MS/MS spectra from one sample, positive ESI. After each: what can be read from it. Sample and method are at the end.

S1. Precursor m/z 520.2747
209.153 100 [C13H21O2+]; 191.143 49 [C13H19O+]; 173.132 6 [C13H17+]; 153.091 3; 133.049 6 [C5H9O4+]; 125.096 4; 123.117 3; 115.039 5 [C5H7O3+]; 97.029 2; 69.034 5 [C4H5O+]
Which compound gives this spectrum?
Ion C24H42NO11+, likely [M+NH4]+ of C24H38O11; structure open. (p = 0.97). RT 4.7 min.
Ranked candidates for C24H38O11 [M+NH4]+: 9% CC1=C(C=CC(C)OC2OC(COC3OCC(O)C(O)C3O)C(O)C(O)C2O)C(C)(C)CC(=O)C1; 3% CC(=O)C=CC1=C(C)CC(OC2OC(COC3OCC(O)(CO)C3O)C(O)C(O)C2O)CC1(C)C; 88% other

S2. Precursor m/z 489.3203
489.322 55 [C29H45O6+ precursor]; 471.310 100 [C29H43O5+ (loss of H2O)]; 453.299 37 [C29H41O4+ (loss of 2 H2O)]; 448.363 23; 413.268 45 [C26H37O4+ (loss of C3H8O2)]; 373.236 17; 371.220 19; 331.226 34 [C21H31O3+ (loss of C8H14O3)]; 301.179 46 [C19H25O3+ (loss of C10H20O3)]; 249.148 34 [C15H21O3+]; 165.091 16 [C10H13O2+]; 141.091 29 [C8H13O2+]; 95.086 15 [C7H11+]; 83.050 21 [C5H7O+]
Annotation?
The ion is C29H45O6+. Class: Steroids and steroid derivatives. (p = 1.00). RT 4.7 min.

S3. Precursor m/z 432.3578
432.358 100 [C26H46N3O2+ precursor]; 415.331 18 [C26H43N2O2+ (loss of NH3)]; 391.330 2; 389.352 8 [C25H45N2O+ (loss of HNCO)]; 378.271 1; 330.315 26 [C23H40N+ (loss of C3H6N2O2)]; 285.257 2 [C21H33+ (loss of C5H13N3O2)]; 189.163 1; 175.148 1; 149.132 1 [C11H17+]; 135.117 1; 121.101 1 [C9H13+]; 112.039 3 [C5H6NO2+]; 81.070 1
What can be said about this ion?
Ion C26H46N3O2+, likely [M+H]+ of C26H45N3O2; structure open. Class: Steroids and steroid derivatives. (p = 0.70). RT 4.6 min.

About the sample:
Species: Sarcococca ruscifolia
Instrument: Orbitrap Fusion
Material: stem
Setting: botanical garden, adult live plants
Dataset: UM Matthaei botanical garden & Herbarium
Tags: Plant peptides
